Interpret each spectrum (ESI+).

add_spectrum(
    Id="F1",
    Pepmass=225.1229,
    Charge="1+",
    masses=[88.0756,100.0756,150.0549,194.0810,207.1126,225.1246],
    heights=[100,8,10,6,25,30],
    label=["C4H10NO+","C5H10NO+","C8H8NO2+","C10H12NO3+","C11H15N2O2+","C11H17N2O3+ (precursor)"]
)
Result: The ion is C11H17N2O3+. RT 7.1 min.

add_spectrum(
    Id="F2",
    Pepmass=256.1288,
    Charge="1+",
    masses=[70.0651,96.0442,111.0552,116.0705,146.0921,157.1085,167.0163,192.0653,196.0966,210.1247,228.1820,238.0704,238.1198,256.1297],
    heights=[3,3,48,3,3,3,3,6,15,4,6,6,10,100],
    label=["C4H8N+","C5H6NO+","C5H7N2O+","C5H10NO2+","C5H12N3O2+","","","C10H10NO3+","C10H14NO3+","","","","","C11H18N3O4+ (precursor)"]
)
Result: Likely formula C11H17N3O4 ([M+H]+, ion C11H18N3O4+). RT 7.0 min.

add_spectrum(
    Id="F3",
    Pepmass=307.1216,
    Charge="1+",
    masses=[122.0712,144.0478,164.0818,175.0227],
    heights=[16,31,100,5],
    label=["C6H8N3+","C6H10NOS+","C8H10N3O+",""]
)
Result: Likely formula C14H19N4O2S ([M]+, ion C14H19N4O2S+). Likely class: Diazines. RT 7.0 min.
Structure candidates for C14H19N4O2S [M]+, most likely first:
- CC(=O)Nc1nc(C)ncc1C[n+]1csc(CCO)c1C (in silico), p=20%
- CC(=O)OCCc1sc[n+](Cc2cnc(C)nc2N)c1C, p=9%
- CC(=O)Nc1ccc(C[n+]2csc(CCO)c2C)c(N)n1, p=3%
- something else, p=68%

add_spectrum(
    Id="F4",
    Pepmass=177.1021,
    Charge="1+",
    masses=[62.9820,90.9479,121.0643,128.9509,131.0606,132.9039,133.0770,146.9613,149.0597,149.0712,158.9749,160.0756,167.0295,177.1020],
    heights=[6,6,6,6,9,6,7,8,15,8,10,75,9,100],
    label=["","","C8H9O+","","C8H7N2+","","","","","C8H9N2O+","","C10H10NO+","","C10H13N2O+ (precursor)"]
)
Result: Likely formula C10H12N2O ([M+H]+, ion C10H13N2O+). RT 7.0 min.
Structure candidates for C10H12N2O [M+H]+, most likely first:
- 4-Hydroxytryptamine, NCCc1c[nH]c2cccc(O)c12, p=6%
- 3-amino-1,6-dimethyl-3H-indol-2-one, Cc1ccc2c(c1)N(C)C(=O)C2N, p=6%
- something else, p=88%

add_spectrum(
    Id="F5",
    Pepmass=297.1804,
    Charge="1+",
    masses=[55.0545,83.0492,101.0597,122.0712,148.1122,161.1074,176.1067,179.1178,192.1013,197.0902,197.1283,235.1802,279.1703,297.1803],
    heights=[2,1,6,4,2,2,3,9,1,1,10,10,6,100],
    label=["C4H7+","C5H7O+","C5H9O2+","","C10H14N+","C10H13N2+","C11H14NO+","C10H15N2O+","C11H14NO2+","","C10H17N2O2+","C14H23N2O+","C15H23N2O3+","C15H25N2O4+ (precursor)"]
)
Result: Ion formula probably C15H25N2O4+. RT 7.1 min.

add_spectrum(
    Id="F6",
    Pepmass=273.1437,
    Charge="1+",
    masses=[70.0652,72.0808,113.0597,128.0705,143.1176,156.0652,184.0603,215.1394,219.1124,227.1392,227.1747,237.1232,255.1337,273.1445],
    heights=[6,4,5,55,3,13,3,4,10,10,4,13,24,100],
    label=["C4H8N+","C4H10N+","C6H9O2+","C6H10NO2+","C7H15N2O+","C7H10NO3+","C8H10NO4+","C10H19N2O3+","C12H15N2O2+","C11H19N2O3+","","C12H17N2O3+","C12H19N2O4+","C12H21N2O5+ (precursor)"]
)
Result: The ion is C12H21N2O5+. RT 7.1 min.

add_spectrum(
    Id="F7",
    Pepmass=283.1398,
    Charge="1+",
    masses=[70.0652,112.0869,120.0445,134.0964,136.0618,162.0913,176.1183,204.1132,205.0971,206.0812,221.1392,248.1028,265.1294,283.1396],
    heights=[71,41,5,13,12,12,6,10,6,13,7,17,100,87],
    label=["C4H8N+","C5H10N3+","C7H6NO+","C9H12N+","","C10H12NO+","C10H14N3+","C11H14N3O+","C11H13N2O2+","C11H12NO3+","C11H17N4O+","C12H14N3O3+","C12H17N4O3+","C12H19N4O4+ (precursor)"]
)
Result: Likely formula C12H18N4O4 ([M+H]+, ion C12H19N4O4+). Likely class: Carboxylic acids and derivatives. RT 7.1 min.
Structure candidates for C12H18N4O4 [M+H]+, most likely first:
- N=C(N)NCCCC(C(=O)O)n1c(C=O)ccc1CO (in silico), p=13%
- NC(N)=NCCCC(N=Cc1ccc(CO)o1)C(=O)O, p=9%
- something else, p=78%

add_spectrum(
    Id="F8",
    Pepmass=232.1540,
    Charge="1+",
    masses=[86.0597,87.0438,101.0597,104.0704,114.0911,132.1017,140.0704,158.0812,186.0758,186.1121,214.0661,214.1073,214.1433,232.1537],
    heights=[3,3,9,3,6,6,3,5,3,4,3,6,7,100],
    label=["C4H8NO+","C4H7O2+","C5H9O2+","C4H10NO2+","C6H12NO+","C6H14NO2+","","C7H12NO3+","","C9H16NO3+","","","C11H20NO3+","C11H22NO4+ (precursor)"]
)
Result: The ion is C11H22NO4+. RT 7.0 min.

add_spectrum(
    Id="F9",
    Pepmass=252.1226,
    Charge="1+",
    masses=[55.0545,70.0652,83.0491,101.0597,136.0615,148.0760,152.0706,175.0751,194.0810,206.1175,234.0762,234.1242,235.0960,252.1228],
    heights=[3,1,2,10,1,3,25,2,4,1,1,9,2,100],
    label=["C4H7+","C4H8N+","C5H7O+","C5H9O2+","","C9H10NO+","C8H10NO2+","C11H11O2+","C10H12NO3+","C12H16NO2+","","","C13H15O4+","C13H18NO4+ (precursor)"]
)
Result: The ion is C13H18NO4+. RT 7.1 min.

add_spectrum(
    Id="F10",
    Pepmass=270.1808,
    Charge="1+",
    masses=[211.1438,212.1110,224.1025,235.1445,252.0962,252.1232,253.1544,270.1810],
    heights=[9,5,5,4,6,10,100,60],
    label=["C11H19N2O2+","","","C13H19N2O2+","","","C13H21N2O3+","C13H24N3O3+ (precursor)"]
)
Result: Ion formula probably C13H24N3O3+. RT 7.1 min.

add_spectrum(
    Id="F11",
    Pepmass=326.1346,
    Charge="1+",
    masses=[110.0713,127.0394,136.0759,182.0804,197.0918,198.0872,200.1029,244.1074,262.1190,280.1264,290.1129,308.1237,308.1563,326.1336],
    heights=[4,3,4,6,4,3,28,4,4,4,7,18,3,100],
    label=["C5H8N3+","C6H7O3+","C8H10NO+","C9H12NO3+","C9H13N2O3+","C8H12N3O3+","C8H14N3O3+","C13H14N3O2+","C13H16N3O3+","","C14H16N3O4+","C14H18N3O5+","","C14H20N3O6+ (precursor)"]
)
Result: Likely formula C14H19N3O6 ([M+H]+, ion C14H20N3O6+). RT 7.1 min.

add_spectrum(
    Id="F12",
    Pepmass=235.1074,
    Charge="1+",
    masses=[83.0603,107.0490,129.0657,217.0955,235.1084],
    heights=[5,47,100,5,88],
    label=["C4H7N2+","C7H7O+","C5H9N2O2+","","C12H15N2O3+ (precursor)"]
)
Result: The ion is C12H15N2O3+. Likely class: Carboxylic acids and derivatives. RT 6.9 min.

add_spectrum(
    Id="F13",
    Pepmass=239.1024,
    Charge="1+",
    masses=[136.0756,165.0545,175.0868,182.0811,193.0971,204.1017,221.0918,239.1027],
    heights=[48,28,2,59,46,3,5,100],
    label=["C8H10NO+ tyrosine immonium","C9H9O3+","","C9H12NO3+","C10H13N2O2+","","","C11H15N2O4+ (precursor)"]
)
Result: Neutral formula C11H14N2O4 ([M+H]+); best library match Gly-Tyr, SMILES NCC(O)=NC(Cc1ccc(O)cc1)C(=O)O. A positional isomer or stereoisomer could give the same spectrum. Belongs to Organic acids and derivatives / Carboxylic acids and derivatives. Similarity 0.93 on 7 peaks. RT 7.0 min.

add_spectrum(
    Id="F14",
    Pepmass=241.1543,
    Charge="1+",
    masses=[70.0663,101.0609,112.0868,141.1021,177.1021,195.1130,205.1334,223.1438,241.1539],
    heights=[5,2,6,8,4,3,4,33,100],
    label=["","","","C7H13N2O+","C10H13N2O+","C10H15N2O2+","C12H17N2O+","C12H19N2O2+","C12H21N2O3+ (precursor)"]
)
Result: The ion is C12H21N2O3+. RT 7.0 min.
Structure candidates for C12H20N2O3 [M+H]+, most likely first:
- O=C(O)CCCCN1CCCC2C(=O)NCC21, p=17%
- something else, p=83%

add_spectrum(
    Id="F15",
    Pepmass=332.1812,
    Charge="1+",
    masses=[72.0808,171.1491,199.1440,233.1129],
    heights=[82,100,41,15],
    label=["C4H10N+","C9H19N2O+","C10H19N2O2+","C9H17N2O5+"]
)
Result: Likely formula C14H25N3O6 ([M+H]+, ion C14H26N3O6+). Likely class: Polypeptides. RT 7.0 min.
Structure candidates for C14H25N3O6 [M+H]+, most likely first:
- Val-Val-Asp, CC(C)C(N)C(=O)NC(C(=O)NC(CC(=O)O)C(=O)O)C(C)C, p=48%
- something else, p=52%

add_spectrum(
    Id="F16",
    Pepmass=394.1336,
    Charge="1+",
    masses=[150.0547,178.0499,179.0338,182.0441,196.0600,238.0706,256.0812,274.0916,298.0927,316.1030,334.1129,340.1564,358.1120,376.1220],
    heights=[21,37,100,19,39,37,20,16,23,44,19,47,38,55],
    label=["C8H8NO2+","C9H8NO3+","C9H7O4+","C8H8NO4+","C9H10NO4+","","C11H14NO6+","C11H16NO7+","C13H16NO7+","C13H18NO8+","C13H20NO9+","","C15H20NO9+",""]
)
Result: Likely formula C15H23NO11 ([M+H]+, ion C15H24NO11+). RT 7.0 min.
Structure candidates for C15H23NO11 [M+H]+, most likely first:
- CC(=O)NC1C(O)CC(O)(C(=O)O)OC1C(OC(C)=O)C(O)COC(C)=O, p=19%
- CC(=O)NC1C(O)CC(O)(C(=O)O)OC1C(O)C(COC(C)=O)OC(C)=O, p=7%
- CC(=O)NC(C(O)CC(=O)C(=O)O)C(O)C(OC(C)=O)C(O)COC(C)=O, p=4%
- something else, p=70%

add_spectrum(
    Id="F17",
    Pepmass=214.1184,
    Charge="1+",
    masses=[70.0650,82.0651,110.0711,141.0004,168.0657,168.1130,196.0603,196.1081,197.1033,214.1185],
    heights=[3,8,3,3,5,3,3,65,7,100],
    label=["C4H8N+","C5H8N+","C5H8N3+","","C8H10NO3+","C8H14N3O+","","C9H14N3O2+","","C9H16N3O3+ (precursor)"]
)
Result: The ion is C9H16N3O3+. RT 7.0 min.

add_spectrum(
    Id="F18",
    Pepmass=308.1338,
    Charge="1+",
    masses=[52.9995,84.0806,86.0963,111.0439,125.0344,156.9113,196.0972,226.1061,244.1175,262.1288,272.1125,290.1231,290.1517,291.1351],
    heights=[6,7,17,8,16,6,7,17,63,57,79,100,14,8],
    label=["","C5H10N+","C5H12N+","C6H7O2+","","","C10H14NO3+","","C11H18NO5+","C11H20NO6+","C12H18NO6+","C12H20NO7+","",""]
)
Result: Likely formula C12H21NO8 ([M+H]+, ion C12H22NO8+). Likely class: Carboxylic acids and derivatives. RT 6.9 min.
Structure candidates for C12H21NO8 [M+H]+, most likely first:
- CC(C)CC(NC(=O)C1OC(O)C(O)C(O)C1O)C(=O)O (in silico), p=10%
- something else, p=90%

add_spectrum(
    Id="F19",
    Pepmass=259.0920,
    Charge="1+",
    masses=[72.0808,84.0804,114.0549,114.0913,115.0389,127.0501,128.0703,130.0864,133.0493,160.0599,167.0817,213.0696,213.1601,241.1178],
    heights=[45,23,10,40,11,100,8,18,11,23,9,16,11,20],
    label=["C4H10N+","C5H10N+","C5H8NO2+","C6H12NO+","C5H7O3+","C5H7N2O2+","C6H10NO2+","C6H12NO2+","C5H9O4+","C6H10NO4+","C8H11N2O2+","","",""]
)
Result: Likely formula C10H14N2O6 ([M+H]+, ion C10H15N2O6+). RT 7.0 min.

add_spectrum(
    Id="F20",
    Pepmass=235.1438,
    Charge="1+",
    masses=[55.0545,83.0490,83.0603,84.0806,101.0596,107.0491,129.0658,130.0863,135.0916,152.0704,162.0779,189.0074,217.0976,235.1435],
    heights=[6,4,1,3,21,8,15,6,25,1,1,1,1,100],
    label=["C4H7+","C5H7O+","C4H7N2+","C5H10N+","C5H9O2+","C7H7O+","C5H9N2O2+","C6H12NO2+","C8H11N2+","C8H10NO2+","","","","C13H19N2O2+ (precursor)"]
)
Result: The ion is C13H19N2O2+. RT 7.1 min.

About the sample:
Organism: Homo sapiens
Sample: method: LC-MS/MS positive, data-dependent MS2 setting IE1; material: stool; extract: wet; treatment: vegan diet
Title: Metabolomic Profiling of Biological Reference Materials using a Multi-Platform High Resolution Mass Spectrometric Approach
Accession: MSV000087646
